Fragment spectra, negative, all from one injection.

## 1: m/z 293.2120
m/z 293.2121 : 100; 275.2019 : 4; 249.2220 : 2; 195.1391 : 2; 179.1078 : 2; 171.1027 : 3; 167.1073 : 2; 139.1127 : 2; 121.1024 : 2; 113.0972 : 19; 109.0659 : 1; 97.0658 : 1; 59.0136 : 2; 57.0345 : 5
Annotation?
Main product ions: 113.0972 C7H13O-, 57.0345 C3H5O-. [M-H]- of C18H30O3. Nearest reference: FA 18:3;O; the fit is partial. The places of the oxygens and of any double bond are not determined. Collision energy 27.5.

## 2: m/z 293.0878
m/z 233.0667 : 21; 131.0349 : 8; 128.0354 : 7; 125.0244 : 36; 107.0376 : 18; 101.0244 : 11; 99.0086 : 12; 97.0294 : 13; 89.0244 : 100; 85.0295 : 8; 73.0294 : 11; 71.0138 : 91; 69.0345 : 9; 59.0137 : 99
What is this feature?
Peaks explained: 125.0244 C6H5O3-, 89.0244 C3H5O3-, 71.0138 C3H3O2-, 59.0137 C2H3O2-. Ion formula C11H17O9-; adduct and structure open. Collision energy 27.5.

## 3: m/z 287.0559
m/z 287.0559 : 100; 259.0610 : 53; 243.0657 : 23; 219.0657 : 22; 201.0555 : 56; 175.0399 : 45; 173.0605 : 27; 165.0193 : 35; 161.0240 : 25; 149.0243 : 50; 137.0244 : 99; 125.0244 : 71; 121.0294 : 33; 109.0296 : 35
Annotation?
Ion formula C15H11O6-; adduct and structure open. Collision energy 27.5.

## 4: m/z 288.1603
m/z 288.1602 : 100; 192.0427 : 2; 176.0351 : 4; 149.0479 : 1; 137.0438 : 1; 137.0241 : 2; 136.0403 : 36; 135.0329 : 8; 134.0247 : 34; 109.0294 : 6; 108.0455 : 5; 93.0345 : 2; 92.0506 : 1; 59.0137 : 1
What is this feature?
Ion C17H22NO3-, likely [M-H]- of C17H23NO3; structure open. Collision energy 27.5.

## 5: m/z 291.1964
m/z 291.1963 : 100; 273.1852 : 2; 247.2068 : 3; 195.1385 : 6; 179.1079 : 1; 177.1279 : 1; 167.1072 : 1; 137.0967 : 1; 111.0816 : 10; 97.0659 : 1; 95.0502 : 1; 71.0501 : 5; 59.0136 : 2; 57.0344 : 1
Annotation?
Ion formula C18H27O3-; adduct and structure open. Collision energy 27.5.

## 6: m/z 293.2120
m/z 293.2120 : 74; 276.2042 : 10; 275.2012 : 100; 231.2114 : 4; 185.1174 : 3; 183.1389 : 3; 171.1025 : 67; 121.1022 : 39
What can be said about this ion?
Losses: H2O (water) to 275.2012. FA 18:3;O, C18H30O3, [M-H]- (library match). Collision energy 27.5.

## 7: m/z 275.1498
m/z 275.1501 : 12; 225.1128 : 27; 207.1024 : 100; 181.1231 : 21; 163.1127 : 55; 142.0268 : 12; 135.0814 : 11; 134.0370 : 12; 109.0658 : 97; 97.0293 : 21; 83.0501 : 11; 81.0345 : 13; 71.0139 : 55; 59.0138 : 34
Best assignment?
Peaks explained: 207.1024 C12H15O3-, 163.1127 C11H15O-, 109.0658 C7H9O-, 71.0139 C3H3O2-. Ion C13H23O6-, likely [M-H]- of C13H24O6; structure open. Collision energy 27.5.

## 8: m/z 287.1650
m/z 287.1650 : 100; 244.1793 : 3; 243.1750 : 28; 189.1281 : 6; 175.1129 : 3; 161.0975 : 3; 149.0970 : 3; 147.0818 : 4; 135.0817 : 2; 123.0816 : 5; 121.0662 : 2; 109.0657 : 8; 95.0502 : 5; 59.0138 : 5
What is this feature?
Main product ions: 243.1750 C17H23O-, 109.0657 C7H9O-. Ion C18H23O3-, likely [M-H]- of C18H24O3; structure open. Collision energy 27.5.
Possible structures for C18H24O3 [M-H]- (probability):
- CCC=CCC1C(=O)C=CC1C=C=CCCCCC(=O)O: 30%
- other: 70%

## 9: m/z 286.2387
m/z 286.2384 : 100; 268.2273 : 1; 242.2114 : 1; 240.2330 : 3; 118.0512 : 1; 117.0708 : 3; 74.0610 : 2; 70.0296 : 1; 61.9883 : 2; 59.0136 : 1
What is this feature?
Assigned ions: 240.2330 C15H30NO-, 117.0708 C9H9-, 74.0610 C3H8NO-, 59.0136 C2H3O2-. Ion formula C16H32NO3-; adduct and structure open. Collision energy 27.5.

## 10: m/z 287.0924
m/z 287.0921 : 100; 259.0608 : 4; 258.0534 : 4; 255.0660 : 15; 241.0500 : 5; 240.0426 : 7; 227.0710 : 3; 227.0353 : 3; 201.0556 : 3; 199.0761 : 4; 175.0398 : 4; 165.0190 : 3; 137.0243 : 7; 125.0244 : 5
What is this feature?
Ion formula C16H15O5-; adduct and structure open. Collision energy 27.5.

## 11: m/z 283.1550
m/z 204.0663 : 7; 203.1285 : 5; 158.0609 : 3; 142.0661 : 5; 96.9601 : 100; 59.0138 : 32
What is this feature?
No confident match or formula. Collision energy 27.5.

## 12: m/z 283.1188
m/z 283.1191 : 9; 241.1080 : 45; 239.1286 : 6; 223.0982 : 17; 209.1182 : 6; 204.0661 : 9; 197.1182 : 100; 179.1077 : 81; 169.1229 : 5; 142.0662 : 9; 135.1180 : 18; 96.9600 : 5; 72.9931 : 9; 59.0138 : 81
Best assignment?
Peaks explained: 241.1080 C12H17O5-, 197.1182 C11H17O3-, 179.1077 C11H15O2-, 59.0138 C2H3O2-. Ion formula C14H19O6-; adduct and structure open. Collision energy 27.5.

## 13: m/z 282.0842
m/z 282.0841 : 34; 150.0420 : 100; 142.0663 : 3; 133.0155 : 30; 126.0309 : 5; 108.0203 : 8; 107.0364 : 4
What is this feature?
Putatively Guanosine (C10H13N5O5, [M-H]-): N=c1nc(O)c2ncn(C3OC(CO)C(O)C3O)c2[nH]1. Collision energy 27.5.

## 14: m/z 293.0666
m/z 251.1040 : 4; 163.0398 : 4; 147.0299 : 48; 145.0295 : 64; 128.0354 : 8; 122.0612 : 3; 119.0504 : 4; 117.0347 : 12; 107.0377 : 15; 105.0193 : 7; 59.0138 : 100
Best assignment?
Ion formula C14H13O7-; adduct and structure open. Collision energy 27.5.

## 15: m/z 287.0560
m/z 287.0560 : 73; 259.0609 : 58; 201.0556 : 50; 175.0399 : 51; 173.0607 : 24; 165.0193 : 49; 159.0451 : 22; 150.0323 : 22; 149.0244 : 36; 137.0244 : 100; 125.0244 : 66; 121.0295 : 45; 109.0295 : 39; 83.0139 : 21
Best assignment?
Ion formula C15H11O6-; adduct and structure open. Collision energy 27.5.

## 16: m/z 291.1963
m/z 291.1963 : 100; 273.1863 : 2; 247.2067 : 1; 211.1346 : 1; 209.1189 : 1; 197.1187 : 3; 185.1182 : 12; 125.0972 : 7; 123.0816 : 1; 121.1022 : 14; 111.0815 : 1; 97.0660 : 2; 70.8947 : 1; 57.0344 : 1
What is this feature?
Ion formula C18H27O3-; adduct and structure open. Collision energy 27.5.

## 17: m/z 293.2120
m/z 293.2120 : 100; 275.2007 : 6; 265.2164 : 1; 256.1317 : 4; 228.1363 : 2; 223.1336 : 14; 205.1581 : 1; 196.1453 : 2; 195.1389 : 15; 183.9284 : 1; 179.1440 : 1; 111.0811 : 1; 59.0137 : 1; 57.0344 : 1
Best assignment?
Diagnostic: 59.0137 acetate or sugar cross-ring ion. FA 18:3;O, C18H30O3, [M-H]- (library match). Collision energy 27.5.

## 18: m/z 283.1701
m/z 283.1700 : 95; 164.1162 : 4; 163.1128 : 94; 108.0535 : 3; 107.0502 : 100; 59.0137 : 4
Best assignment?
Ion C19H23O2-, likely [M-H]- of C19H24O2; structure open. Likely class: Benzene and substituted derivatives. Collision energy 27.5.
Possible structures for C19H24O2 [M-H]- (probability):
- Cc1ccc(O)c(Cc2cc(C)cc(C(C)(C)C)c2O)c1: 47%
- other: 53%

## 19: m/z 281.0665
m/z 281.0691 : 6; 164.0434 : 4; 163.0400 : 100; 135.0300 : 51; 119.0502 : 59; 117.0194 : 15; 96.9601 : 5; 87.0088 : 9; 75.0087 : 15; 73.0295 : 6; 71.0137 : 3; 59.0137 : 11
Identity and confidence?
Ion C13H13O7-, likely [M-H]- of C13H14O7; structure open. Collision energy 27.5.
Possible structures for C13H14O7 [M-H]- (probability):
- O=C(C=Cc1ccc(O)cc1)OC(C(=O)O)C(O)CO (in silico): 6%
- O=C(C=Cc1ccc(O)cc1)OC(CO)C(O)C(=O)O (in silico): 5%
- O=C(C=Cc1ccc(O)cc1)OCC(O)C(O)C(=O)O (in silico): 4%
- other: 85%

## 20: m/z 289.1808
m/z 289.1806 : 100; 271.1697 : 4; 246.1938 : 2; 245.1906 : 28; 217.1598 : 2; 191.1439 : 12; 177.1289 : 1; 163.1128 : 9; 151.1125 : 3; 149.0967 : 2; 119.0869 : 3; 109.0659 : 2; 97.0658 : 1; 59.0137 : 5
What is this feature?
Ion formula C18H25O3-; adduct and structure open. Likely class: Fatty Acyls. Collision energy 27.5.

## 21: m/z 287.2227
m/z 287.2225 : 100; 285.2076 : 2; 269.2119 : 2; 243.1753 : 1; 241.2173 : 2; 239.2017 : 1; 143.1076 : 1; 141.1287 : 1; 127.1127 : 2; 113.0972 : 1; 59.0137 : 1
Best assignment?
Main product ions: 269.2119 C16H29O3-, 127.1127 C8H15O-. Ion formula C16H31O4-; adduct and structure open. Collision energy 27.5.

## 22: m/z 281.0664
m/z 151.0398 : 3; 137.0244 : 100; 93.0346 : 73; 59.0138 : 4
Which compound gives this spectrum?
Main product ions: 137.0244 C7H5O3-, 93.0346 C6H5O-. Ion C13H13O7-, likely [M-H]- of C13H14O7; structure open. Collision energy 27.5.

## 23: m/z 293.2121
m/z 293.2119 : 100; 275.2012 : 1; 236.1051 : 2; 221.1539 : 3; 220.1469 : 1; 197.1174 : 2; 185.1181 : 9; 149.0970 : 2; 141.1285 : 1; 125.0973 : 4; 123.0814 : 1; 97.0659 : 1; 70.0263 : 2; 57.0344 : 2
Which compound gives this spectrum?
Ion formula C18H29O3-; adduct and structure open. Collision energy 27.5.

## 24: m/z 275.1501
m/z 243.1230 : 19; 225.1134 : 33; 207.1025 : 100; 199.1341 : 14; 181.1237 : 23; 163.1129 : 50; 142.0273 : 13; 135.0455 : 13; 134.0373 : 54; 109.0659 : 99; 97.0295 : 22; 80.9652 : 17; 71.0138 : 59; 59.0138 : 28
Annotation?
Ion C13H23O6-, likely [M-H]- of C13H24O6; structure open. Collision energy 27.5.

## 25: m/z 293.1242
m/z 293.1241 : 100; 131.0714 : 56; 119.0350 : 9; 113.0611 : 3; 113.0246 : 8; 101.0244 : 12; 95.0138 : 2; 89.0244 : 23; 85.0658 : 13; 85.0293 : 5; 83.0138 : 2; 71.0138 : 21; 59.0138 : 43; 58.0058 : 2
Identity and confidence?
Peaks explained: 131.0714 C6H11O3-, 59.0138 C2H3O2-. Ion C12H21O8-, likely [M-H]- of C12H22O8; structure open. Collision energy 27.5.

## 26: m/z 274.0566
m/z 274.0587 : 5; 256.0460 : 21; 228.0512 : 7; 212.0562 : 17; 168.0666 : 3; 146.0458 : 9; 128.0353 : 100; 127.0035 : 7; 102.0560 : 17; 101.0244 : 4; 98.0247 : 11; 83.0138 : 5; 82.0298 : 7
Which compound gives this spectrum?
Ion formula C10H12NO8-; adduct and structure open. Collision energy 27.5.

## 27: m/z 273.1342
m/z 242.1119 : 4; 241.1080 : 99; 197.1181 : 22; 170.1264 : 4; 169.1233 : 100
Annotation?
Ion C13H21O6-, likely [M-H]- of C13H22O6; structure open. Collision energy 27.5.

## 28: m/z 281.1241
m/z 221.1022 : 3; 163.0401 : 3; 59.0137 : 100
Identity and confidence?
Ion formula C11H21O8-; adduct and structure open. Collision energy 27.5.

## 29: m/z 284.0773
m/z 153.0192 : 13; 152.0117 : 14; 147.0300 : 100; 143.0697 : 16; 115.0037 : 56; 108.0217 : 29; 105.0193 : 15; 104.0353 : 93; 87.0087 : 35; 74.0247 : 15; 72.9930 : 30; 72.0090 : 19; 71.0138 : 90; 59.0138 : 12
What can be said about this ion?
Tentative composition C12H14NO7-. Collision energy 27.5.

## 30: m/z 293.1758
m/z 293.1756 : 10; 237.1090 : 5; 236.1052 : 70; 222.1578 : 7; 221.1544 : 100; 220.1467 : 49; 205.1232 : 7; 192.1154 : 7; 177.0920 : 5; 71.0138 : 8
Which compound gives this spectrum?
Not annotated. Collision energy 27.5.

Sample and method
Organism listed for the study: Coffea arabica
Mass spectrometer: Q Exactive
Dataset: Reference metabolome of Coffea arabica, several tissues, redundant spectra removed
